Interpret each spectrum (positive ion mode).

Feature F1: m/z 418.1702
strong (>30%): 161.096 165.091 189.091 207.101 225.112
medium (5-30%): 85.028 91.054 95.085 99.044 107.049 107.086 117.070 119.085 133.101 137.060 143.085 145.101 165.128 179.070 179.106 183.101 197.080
The ion is C18H28NO10+. It comes off at 193 s.
Annotated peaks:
- m/z 85.028 C4H5O2+
- m/z 91.054 C7H7+
- m/z 95.085 C7H11+
- m/z 99.044 C5H7O2+
- m/z 107.049 C7H7O+
- m/z 107.086 C8H11+
- m/z 117.070 C9H9+
- m/z 119.085 C9H11+
- m/z 133.101 C10H13+
- m/z 137.060 C8H9O2+
- m/z 143.085 C11H11+
- m/z 145.101 C11H13+
- m/z 161.096 C11H13O+
- m/z 165.091 C10H13O2+
- m/z 165.128 C11H17O+
- m/z 179.070 C10H11O3+
- m/z 179.106 C11H15O2+
- m/z 183.101 C10H15O3+
- m/z 189.091 C12H13O2+
- m/z 197.080 C10H13O4+
- m/z 207.101 C12H15O3+
- m/z 225.112 C12H17O4+

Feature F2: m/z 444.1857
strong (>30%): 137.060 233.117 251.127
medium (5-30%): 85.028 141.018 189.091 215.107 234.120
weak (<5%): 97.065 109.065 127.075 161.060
C20H30NO10+; most likely C20H26O10 as [M+NH4]+. No structure assigned. Likely class: Organooxygen compounds. It comes off at 193 s.
Annotated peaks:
- m/z 85.028 C4H5O2+
- m/z 97.065 C6H9O+
- m/z 137.060 C8H9O2+
- m/z 141.018 C6H5O4+
- m/z 189.091 C12H13O2+
- m/z 215.107 C14H15O2+
- m/z 233.117 C14H17O3+
- m/z 251.127 C14H19O4+
Chance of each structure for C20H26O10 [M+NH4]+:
- delta-CEHC glucuronide, Cc1cc(OC2OC(C(=O)O)C(O)C(O)C2O)cc2c1OC(C)(CCC(=O)O)CC2: 14%
- something else: 86%

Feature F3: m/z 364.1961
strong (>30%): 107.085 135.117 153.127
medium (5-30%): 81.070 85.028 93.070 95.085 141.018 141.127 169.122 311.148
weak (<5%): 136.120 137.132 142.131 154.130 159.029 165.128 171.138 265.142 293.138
Level 3: related to the [M+NH4]+ ion of 2-(hydroxymethyl)-6-(6-hydroxy-6-methyl-3-propan-2-ylcyclohex-3-en-1-yl)oxyoxane-3,4,5-triol, CC(C)C1=CCC(C)(O)C(OC2OC(CO)C(O)C(O)C2O)C1, with +O -H2 (+13.9793 Da). That gives C16H26O8 ([M+NH4]+). The scaffold is a hypothesis. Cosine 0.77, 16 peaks. It comes off at 194 s.
Annotated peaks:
- m/z 81.070 C6H9+
- m/z 85.028 C4H5O2+
- m/z 93.070 C7H9+
- m/z 95.085 C7H11+
- m/z 107.085 C8H11+
- m/z 135.117 C10H15+
- m/z 141.018 C6H5O4+
- m/z 153.127 C10H17O+
- m/z 159.029 C6H7O5+
- m/z 171.138 C10H19O2+

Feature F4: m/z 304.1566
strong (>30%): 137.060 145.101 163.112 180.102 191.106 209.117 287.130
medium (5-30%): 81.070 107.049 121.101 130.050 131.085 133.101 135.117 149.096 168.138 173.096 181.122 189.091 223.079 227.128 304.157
Formula only (level 4): ion C14H26NO4S+; adduct uncertain. It comes off at 194 s.
Annotated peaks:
- m/z 81.070 C6H9+
- m/z 107.049 C7H7O+
- m/z 121.101 C9H13+
- m/z 131.085 C10H11+
- m/z 133.101 C10H13+
- m/z 135.117 C10H15+
- m/z 137.060 C8H9O2+
- m/z 145.101 C11H13+
- m/z 149.096 C10H13O+
- m/z 163.112 C11H15O+
- m/z 168.138 C10H18NO+
- m/z 173.096 C12H13O+
- m/z 180.102 C10H14NO2+
- m/z 181.122 C11H17O2+
- m/z 189.091 C12H13O2+
- m/z 191.106 C12H15O2+
- m/z 209.117 C12H17O3+
- m/z 223.079 C12H15O2S+
- m/z 227.128 C12H19O4+
- m/z 287.130 C14H23O4S+
- m/z 304.157 C14H26NO4S+ (precursor)

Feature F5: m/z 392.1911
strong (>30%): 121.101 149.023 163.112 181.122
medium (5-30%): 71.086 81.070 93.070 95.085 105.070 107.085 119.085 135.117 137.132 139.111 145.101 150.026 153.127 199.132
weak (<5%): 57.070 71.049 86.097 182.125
C17H30NO9+; most likely C17H26O9 as [M+NH4]+. No structure assigned. It comes off at 194 s.
Annotated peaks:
- m/z 57.070 C4H9+
- m/z 71.049 C4H7O+
- m/z 71.086 C5H11+
- m/z 81.070 C6H9+
- m/z 93.070 C7H9+
- m/z 95.085 C7H11+
- m/z 105.070 C8H9+
- m/z 107.085 C8H11+
- m/z 119.085 C9H11+
- m/z 121.101 C9H13+
- m/z 135.117 C10H15+
- m/z 137.132 C10H17+
- m/z 139.111 C9H15O+
- m/z 145.101 C11H13+
- m/z 149.023 C8H5O3+
- m/z 153.127 C10H17O+
- m/z 163.112 C11H15O+
- m/z 181.122 C11H17O2+
- m/z 199.132 C11H19O3+

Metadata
Sample origin: Homo sapiens
MS platform: Q Exactive
Preparation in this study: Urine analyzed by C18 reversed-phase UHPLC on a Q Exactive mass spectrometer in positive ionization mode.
Study design: Urine metabolomics of children and adolescents comparing healthy participants with those with type 1 diabetes. Untargeted LC-MS/MS profiling of urine samples, with solvent blanks, washes and standard mixes as controls.
Clinical group: type 1 diabetes
Method: C18 RP-UHPLC positive mode, Q Exactive
Material: urine
Dataset: SEED Grants - - Urine
Tags: GNPS, Urine, SEED Grants, Metabolomics
Accession: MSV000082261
